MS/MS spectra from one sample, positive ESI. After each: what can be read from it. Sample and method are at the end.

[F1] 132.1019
W (<4%): 59.941, 116.952, 116.972, 119.976
M (4-15%): 58.933, 59.931, 69.071 [C5H9+]
S (15-50%): 117.970, 118.968
VS (>50%): 86.097 [C5H12N+]
Assignment: Likely formula C6H13NO2 ([M+H]+, ion C6H14NO2+). Likely class: Carboxylic acids and derivatives.
Possible structures for C6H13NO2 [M+H]+ (probability): Leucine, CC(C)CC(N)C(=O)O, p=0.21; Norleucine, CCCCC(N)C(=O)O, p=0.09; Isoleucine, CCC(C)C(N)C(=O)O, p=0.08; not listed, p=0.62

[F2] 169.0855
W (<4%): 67.055, 69.034, 79.055, 85.065, 95.050, 102.971, 109.102, 111.850, 123.117, 147.123, 151.075, 156.998
M (4-15%): 56.966, 116.967, 127.076 [C7H11O2+], 130.982, 141.091 [C8H13O2+], 144.998, 154.941, 159.013, 159.033
S (15-50%): 81.071 [C6H9+], 84.960, 111.045 [C6H7O2+], 123.081 [C8H11O+], 169.086 [precursor]
VS (>50%): 109.065 [C7H9O+]
Assignment: Likely formula C9H12O3 ([M+H]+, ion C9H13O3+).
Possible structures for C9H12O3 [M+H]+ (probability): 3-methyl-2-(3-oxobutyl)-2H-furan-5-one, CC(=O)CCC1OC(=O)C=C1C, p=0.18; 3,5-dimethyl-5-(2-oxopropyl)furan-2-one, CC(=O)CC1(C)C=C(C)C(=O)O1, p=0.14; CC(=O)CCC1=C(C)COC1=O (in silico), p=0.07; CC(=O)CC1OC(=O)C(C)=C1C (in silico), p=0.03; not listed, p=0.58

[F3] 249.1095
W (<4%): 52.065
M (4-15%): 84.960, 138.131, 183.799, 191.068 [C9H12NaO3+], 203.105 [C11H16NaO2+], 231.100 [C12H16NaO3+]
VS (>50%): 249.110 [precursor]
Assignment: Ion formula C12H18NaO4+; adduct and structure open. Another ion of the same compound would help confirm this.

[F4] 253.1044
M (4-15%): 62.976, 104.108, 151.076 [C9H11O2+], 165.089 [C8H14NaO2+], 179.068 [C8H12NaO3+], 193.084 [C9H14NaO3+], 195.100 [C9H16NaO3+], 216.891, 223.874, 224.937, 225.044, 230.203, 243.054, 243.927
S (15-50%): 123.042 [C5H8NaO2+]
VS (>50%): 253.105 [precursor]
Assignment: Ion formula C11H18NaO5+; adduct and structure open.

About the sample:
Instrument: Q Exactive
Preparation in this study: Chemical standards in a 96-well plate analysed by LC-MS/MS on a Q Exactive, positive mode.
This injection: run type: standard; method: positive mode, Q Exactive; material: chemical standard
Project: MSMS-Chooser - GNPS00004
Repository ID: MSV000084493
